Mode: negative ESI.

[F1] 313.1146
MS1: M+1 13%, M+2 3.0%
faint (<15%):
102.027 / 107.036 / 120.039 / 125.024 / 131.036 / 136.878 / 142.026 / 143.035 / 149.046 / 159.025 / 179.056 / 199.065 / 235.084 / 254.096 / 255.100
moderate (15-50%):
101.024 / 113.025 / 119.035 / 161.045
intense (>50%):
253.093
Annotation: C11H21O10-; most likely C9H18O8 as [M+CH3COO]-. No structure assigned. (p = 0.97). Observed at 0.4 min.
Assigned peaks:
253.093 C9H17O8- (loss of C2H4O2)
179.056 C6H11O6-
161.045 C6H9O5-
149.046 C5H9O5-
143.035 C6H7O4-
131.036 C5H7O4-
125.024 C6H5O3-
119.035 C4H7O4-
113.025 C5H5O3-
101.024 C4H5O3-
Structure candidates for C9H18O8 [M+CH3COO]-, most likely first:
3-(2,3-dihydroxypropoxy)-6-(hydroxymethyl)oxane-2,4,5-triol, OCC(O)COC1C(O)OC(CO)C(O)C1O 19%
OCC(O)COC1OC(CO)C(O)C(O)C1O 12%
2-(alpha-galactosyl)glycerol, OCC(CO)OC1OC(CO)C(O)C(O)C1O 9%
6-(2,3-dihydroxypropoxymethyl)oxane-2,3,4,5-tetrol, OCC(O)COCC1OC(O)C(O)C(O)C1O 3%
none of these 57%

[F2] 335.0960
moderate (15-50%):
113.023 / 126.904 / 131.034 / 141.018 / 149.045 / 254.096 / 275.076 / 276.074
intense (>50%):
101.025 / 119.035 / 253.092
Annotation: The ion is C11H20NaO10-. This ion alone may not settle the call. (p = 0.97). Observed at 0.6 min.
Assigned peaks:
253.092 C9H17O8- (loss of C2H3NaO2)
149.045 C5H9O5-
141.018 C4H6NaO4-
131.034 C5H7O4-
119.035 C4H7O4-
101.025 C4H5O3-

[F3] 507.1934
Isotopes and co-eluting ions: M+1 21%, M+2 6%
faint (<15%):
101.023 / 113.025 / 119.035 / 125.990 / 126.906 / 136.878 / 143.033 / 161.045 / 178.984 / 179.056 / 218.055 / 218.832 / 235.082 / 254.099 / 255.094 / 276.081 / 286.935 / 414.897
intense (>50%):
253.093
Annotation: The ion is C18H35O16-. (p = 0.98). Observed at 0.5 min.
Assigned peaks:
253.093 C9H17O8-
179.056 C6H11O6-
161.045 C6H9O5-
119.035 C4H7O4-

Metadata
Organism: Asparagopsis taxiformis
Acquired on: Bruker timsTOF
Study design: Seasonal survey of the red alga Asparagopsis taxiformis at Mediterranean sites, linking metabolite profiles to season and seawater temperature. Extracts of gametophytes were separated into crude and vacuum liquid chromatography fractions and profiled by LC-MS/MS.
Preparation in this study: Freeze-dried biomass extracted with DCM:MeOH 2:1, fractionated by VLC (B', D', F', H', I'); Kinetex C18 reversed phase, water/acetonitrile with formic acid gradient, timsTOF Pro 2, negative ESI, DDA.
Sampling year: 2021
Time: Winter
Material: gametophyte thalli
Sample: sample source: sample
Study: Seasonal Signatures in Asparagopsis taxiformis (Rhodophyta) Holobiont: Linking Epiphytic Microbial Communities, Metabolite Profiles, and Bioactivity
